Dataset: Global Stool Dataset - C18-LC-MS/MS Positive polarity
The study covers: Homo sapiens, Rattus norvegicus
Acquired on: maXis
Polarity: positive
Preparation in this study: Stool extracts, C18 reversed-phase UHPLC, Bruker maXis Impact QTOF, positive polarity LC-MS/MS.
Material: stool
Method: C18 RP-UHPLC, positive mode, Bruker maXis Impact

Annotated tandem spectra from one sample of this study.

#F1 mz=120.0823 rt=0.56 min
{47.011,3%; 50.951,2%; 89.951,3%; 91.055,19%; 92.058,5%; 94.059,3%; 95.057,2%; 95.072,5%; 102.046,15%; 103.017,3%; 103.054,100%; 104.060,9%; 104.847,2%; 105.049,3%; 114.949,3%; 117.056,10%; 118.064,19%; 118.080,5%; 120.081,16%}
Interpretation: Ion formula C8H10N+; adduct and structure open.

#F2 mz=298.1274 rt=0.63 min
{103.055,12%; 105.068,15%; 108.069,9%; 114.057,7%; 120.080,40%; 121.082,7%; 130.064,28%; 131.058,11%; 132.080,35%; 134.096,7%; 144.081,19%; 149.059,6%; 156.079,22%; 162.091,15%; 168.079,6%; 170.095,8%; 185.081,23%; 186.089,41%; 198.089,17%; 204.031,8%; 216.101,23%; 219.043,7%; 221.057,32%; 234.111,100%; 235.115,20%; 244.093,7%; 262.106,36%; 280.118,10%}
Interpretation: C14H20NO6+; most likely C14H19NO6 as [M+H]+. No structure assigned. Likely class: Carboxylic acids and derivatives.
Candidates for C14H19NO6 [M+H]+, with the chance of each: O=C(O)C(Cc1ccccc1)NCC1(O)OCC(O)C1O 28%; O=CC(NC(Cc1ccccc1)C(=O)O)C(O)C(O)CO (in silico) 5%; O=C(O)C(Cc1ccccc1)N=CC(O)C(O)C(O)CO (in silico) 3%; something else 64%

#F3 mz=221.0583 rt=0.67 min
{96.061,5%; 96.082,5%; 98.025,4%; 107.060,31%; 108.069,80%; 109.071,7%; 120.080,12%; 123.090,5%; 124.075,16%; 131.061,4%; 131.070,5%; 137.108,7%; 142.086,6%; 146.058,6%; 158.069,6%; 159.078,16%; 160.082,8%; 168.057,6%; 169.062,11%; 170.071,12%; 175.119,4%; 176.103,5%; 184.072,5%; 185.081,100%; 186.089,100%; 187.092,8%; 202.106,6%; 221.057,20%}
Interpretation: C10H10ClN4+; most likely C10H9ClN4 as [M+H]+. No structure assigned.
Candidates for C10H9ClN4 [M+H]+, with the chance of each: 4-N-(6-chloropyridazin-3-yl)benzene-1,4-diamine, Nc1ccc(Nc2ccc(Cl)nn2)cc1 28%; 4-N-(5-chloropyrimidin-2-yl)benzene-1,4-diamine, Nc1ccc(Nc2ncc(Cl)cn2)cc1 4%; Nc1ccc(Nc2nccc(Cl)n2)cc1 (in silico) 3%; something else 65%

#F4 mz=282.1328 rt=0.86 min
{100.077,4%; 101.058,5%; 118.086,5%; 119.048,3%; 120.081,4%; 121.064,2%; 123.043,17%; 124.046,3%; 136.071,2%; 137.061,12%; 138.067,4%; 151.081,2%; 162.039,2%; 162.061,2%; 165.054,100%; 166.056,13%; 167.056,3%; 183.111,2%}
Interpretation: Ion formula C14H20NO5+; adduct and structure open.

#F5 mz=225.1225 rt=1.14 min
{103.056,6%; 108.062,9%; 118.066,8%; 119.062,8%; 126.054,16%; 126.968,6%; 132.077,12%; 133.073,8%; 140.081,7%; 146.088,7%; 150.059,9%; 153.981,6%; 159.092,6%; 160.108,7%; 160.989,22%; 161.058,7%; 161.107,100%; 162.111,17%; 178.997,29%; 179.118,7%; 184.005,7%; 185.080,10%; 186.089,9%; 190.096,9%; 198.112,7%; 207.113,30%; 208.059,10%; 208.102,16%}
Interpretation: Ion formula C11H17N2O3+; adduct and structure open.

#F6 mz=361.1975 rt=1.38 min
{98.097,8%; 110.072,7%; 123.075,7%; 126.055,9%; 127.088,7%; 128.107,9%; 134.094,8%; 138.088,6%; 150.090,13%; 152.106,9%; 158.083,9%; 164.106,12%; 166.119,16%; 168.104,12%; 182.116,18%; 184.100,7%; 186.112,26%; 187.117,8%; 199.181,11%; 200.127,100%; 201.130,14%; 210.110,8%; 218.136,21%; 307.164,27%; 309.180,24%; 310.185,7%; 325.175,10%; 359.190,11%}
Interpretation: Ion formula C16H29N2O7+; adduct and structure open.

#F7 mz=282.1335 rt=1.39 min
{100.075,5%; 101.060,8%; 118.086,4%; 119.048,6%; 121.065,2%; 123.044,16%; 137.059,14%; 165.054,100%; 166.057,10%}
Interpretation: Ion formula C14H20NO5+; adduct and structure open.

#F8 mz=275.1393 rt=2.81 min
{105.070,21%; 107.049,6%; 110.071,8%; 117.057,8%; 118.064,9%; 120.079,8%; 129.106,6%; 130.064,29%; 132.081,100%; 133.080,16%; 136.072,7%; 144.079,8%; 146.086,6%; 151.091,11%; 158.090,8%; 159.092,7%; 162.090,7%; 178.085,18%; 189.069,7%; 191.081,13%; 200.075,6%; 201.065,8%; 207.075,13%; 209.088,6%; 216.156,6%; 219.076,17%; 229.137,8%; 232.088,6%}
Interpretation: Best ion formula, uncertain: C15H19N2O3+.

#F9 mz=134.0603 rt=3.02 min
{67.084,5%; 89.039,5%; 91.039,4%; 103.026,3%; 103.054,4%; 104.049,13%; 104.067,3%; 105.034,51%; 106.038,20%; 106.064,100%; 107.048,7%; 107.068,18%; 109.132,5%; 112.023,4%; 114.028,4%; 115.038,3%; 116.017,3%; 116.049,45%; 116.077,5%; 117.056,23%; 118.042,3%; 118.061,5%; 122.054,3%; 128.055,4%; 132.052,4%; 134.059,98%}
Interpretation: C8H8NO+; most likely C8H7NO as [M+H]+. No structure assigned.
Candidates for C8H7NO [M+H]+, with the chance of each: 2-Oxindole, O=C1Cc2ccccc2N1 18%; 3-hydroxyindole, Oc1c[nH]c2ccccc12 4%; something else 78%

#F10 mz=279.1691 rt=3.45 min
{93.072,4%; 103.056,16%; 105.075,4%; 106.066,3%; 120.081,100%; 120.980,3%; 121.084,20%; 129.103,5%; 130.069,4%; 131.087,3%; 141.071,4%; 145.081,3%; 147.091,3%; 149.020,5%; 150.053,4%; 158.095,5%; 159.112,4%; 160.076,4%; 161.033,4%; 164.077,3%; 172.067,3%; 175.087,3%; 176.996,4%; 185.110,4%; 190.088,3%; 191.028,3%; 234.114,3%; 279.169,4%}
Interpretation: C15H23N2O3+; most likely C15H22N2O3 as [M+H]+. No structure assigned. Likely class: Carboxylic acids and derivatives.

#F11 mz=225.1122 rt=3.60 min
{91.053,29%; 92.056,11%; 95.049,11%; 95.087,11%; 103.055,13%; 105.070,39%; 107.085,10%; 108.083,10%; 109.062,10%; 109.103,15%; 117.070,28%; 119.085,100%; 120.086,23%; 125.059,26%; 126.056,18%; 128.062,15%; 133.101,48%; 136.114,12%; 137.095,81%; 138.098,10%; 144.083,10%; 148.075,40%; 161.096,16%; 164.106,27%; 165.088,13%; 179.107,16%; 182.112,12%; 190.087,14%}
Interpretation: Ion formula C12H17O4+; adduct and structure open.

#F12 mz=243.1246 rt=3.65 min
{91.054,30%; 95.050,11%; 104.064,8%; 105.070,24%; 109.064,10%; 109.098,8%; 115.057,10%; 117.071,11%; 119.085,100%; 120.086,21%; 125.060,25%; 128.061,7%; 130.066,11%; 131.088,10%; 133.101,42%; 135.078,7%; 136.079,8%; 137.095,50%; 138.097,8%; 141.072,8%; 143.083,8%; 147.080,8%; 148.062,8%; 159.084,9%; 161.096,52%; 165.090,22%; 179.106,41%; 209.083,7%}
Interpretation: C12H19O5+; most likely C12H18O5 as [M+H]+. No structure assigned.

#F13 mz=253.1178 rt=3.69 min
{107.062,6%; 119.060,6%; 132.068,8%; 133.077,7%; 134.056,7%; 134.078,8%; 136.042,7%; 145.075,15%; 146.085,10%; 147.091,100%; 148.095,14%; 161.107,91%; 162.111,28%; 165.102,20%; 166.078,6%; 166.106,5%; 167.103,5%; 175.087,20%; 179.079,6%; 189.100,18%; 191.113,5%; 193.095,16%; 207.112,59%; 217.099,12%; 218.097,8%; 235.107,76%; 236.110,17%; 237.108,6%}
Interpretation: C12H17N2O4+; most likely C12H16N2O4 as [M+H]+. No structure assigned.
Candidates for C12H16N2O4 [M+H]+, with the chance of each: 3-ethyl-2,5-pyrazinedipropanoic acid, CCc1nc(CCC(=O)O)cnc1CCC(=O)O 43%; Cc1nc(CCC(=O)O)c(C)nc1CCC(=O)O 11%; O=C(O)CCCc1cnc(CCCC(=O)O)cn1 (in silico) 3%; something else 43%

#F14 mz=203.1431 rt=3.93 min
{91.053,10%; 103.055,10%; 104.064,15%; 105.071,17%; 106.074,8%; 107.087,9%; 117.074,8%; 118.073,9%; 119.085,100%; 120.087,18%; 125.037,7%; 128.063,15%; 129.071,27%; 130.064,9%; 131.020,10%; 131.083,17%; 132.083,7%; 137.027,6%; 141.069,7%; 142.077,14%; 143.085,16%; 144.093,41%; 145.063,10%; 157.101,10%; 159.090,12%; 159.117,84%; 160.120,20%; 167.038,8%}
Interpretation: Ion formula C14H19O+; adduct and structure open.

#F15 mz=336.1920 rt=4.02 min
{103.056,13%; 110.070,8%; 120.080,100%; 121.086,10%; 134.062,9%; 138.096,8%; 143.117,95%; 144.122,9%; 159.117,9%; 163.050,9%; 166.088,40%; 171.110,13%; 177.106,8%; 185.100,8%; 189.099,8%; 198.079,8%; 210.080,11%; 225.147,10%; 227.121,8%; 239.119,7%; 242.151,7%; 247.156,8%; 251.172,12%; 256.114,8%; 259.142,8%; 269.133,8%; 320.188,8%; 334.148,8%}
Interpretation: C17H26N3O4+; most likely C17H25N3O4 as [M+H]+. No structure assigned.
Candidates for C17H25N3O4 [M+H]+, with the chance of each: Gly-Leu-Phe, CC(C)CC(NC(=O)CN)C(=O)NC(Cc1ccccc1)C(=O)O 21%; Val-Ala-Phe, CC(NC(=O)C(N)C(C)C)C(=O)NC(Cc1ccccc1)C(=O)O 19%; Ala-Val-Phe, CC(N)C(=O)NC(C(=O)NC(Cc1ccccc1)C(=O)O)C(C)C 3%; Leu-Gly-Phe, CC(C)CC(N)C(=O)NCC(=O)NC(Cc1ccccc1)C(=O)O 3%; something else 54%

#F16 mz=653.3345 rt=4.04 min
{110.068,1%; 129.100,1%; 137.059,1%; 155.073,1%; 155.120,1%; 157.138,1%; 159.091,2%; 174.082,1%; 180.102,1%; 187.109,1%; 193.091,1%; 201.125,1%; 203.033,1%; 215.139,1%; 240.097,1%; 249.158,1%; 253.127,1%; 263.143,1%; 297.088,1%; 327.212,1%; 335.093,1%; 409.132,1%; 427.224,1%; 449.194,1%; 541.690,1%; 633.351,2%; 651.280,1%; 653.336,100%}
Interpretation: Not annotated.

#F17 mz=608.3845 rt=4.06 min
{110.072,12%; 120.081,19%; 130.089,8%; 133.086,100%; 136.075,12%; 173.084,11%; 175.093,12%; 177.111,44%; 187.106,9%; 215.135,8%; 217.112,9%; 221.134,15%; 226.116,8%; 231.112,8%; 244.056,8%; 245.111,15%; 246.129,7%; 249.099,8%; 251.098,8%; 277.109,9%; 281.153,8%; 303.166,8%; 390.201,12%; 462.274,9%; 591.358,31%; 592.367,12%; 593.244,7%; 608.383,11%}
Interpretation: HO-PEG13-OH, OCCOCCOCCOCCOCCOCCOCCOCCOCCOCCOCCOCCOCCO; C26H54O14, [M+NH4]+. No standard was run.
Candidates for C26H54O14 [M+NH4]+, with the chance of each: HO-PEG13-OH, OCCOCCOCCOCCOCCOCCOCCOCCOCCOCCOCCOCCOCCO 100%; something else 0%

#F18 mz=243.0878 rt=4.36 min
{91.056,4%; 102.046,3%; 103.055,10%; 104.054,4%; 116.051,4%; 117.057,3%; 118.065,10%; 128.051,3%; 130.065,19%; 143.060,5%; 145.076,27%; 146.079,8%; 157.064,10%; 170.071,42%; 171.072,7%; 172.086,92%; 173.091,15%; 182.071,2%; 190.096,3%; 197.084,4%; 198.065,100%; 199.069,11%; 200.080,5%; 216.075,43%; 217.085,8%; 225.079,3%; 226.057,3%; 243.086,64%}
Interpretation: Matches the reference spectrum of lumichrome. Formula C12H10N4O2, ion [M+H]+, structure Cc1cc2nc3nc(O)nc(O)c3nc2cc1C.

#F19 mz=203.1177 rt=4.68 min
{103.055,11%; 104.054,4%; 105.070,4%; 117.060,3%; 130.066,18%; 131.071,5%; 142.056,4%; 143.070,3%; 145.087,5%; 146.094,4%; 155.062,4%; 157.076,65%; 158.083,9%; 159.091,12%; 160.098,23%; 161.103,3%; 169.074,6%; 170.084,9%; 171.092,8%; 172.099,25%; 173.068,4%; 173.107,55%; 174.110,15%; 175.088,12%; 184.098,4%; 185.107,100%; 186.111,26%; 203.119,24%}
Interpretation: Ion formula C12H15N2O+; adduct and structure open.

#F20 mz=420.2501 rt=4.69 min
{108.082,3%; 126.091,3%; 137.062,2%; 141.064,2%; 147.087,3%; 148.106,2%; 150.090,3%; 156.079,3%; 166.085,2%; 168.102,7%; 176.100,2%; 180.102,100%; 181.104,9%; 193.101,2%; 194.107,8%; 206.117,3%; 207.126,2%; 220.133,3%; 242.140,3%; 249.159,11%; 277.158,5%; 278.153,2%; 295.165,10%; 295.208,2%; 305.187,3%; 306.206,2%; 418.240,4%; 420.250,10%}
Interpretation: No confident match or formula.

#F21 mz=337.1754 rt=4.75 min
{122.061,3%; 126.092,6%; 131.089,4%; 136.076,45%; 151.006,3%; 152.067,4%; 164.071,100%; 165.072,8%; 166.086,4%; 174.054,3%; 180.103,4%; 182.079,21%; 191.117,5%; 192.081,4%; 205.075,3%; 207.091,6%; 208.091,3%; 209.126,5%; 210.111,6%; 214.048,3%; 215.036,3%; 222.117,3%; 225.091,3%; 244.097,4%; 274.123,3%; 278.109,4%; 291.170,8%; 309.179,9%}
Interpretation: Ion formula C17H25N2O5+; adduct and structure open.

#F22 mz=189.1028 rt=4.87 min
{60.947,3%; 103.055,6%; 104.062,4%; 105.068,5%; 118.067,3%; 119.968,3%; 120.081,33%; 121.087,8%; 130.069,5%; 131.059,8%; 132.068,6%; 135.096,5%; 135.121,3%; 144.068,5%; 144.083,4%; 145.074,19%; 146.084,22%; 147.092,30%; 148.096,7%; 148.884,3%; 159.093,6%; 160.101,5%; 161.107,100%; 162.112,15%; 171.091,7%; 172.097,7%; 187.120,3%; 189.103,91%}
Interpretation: C11H13N2O+; most likely C11H12N2O as [M+H]+. No structure assigned.
